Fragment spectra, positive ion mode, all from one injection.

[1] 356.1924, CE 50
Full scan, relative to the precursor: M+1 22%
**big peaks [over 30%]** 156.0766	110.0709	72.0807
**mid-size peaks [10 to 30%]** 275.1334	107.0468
Ion C15H26N5O5+, likely [M+H]+ of C15H25N5O5; structure open. Class: Polypeptides. (p = 0.99). Eluted at 12.1 min.
Possible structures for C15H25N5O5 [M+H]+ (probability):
  0.08 CC(C)C(N)C(=O)NC(C(=O)NC(Cc1cnc[nH]1)C(=O)O)C(C)O
  0.04 CC(C)C(NC(=O)C(N)C(C)O)C(=O)NC(Cc1cnc[nH]1)C(=O)O
  0.88 none of these
Peak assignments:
  156.0766 C6H10N3O2+
  110.0709 C5H8N3+
  107.0468 C5H5N3+•
  72.0807 C4H10N+

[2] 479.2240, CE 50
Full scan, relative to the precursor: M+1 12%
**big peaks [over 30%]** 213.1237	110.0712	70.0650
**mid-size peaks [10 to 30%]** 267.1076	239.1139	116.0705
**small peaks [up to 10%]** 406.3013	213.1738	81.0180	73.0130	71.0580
Ion C21H31N6O7+, likely [M+H]+ of C21H30N6O7; structure open. (p = 0.98). Eluted at 12.1 min.
Peak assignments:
  267.1076 C11H15N4O4+
  239.1139 C10H15N4O3+
  213.1237 C10H17N2O3+
  116.0705 C5H10NO2+
  110.0712 C5H8N3+
  81.0180 CH5O4+
  70.0650 C4H8N+

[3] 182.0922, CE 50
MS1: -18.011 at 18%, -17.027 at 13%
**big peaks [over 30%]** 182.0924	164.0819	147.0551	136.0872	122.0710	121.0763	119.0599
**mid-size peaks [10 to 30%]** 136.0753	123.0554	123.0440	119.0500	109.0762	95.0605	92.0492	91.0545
The ion is C8H12N3O2+. (p = 0.99). Eluted at 12.1 min.
Peak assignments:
  182.0924 C8H12N3O2+ precursor
  164.0819 C8H10N3O+
  147.0551 C8H7N2O+
  136.0872 C7H10N3+
  123.0554 C6H7N2O+
  123.0440 C7H7O2+
  122.0710 C6H8N3+
  121.0763 C7H9N2+
  119.0599 C7H7N2+
  109.0762 C6H9N2+
  95.0605 C5H7N2+
  92.0492 C6H6N+
  91.0545 C7H7+

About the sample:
Organism: Escherichia coli
MS platform: Thermo Orbitrap Exploris 240
Sample: strain: clinical isolate; dose: 4x MIC; time: 2 h; material: culture supernatant
Dataset: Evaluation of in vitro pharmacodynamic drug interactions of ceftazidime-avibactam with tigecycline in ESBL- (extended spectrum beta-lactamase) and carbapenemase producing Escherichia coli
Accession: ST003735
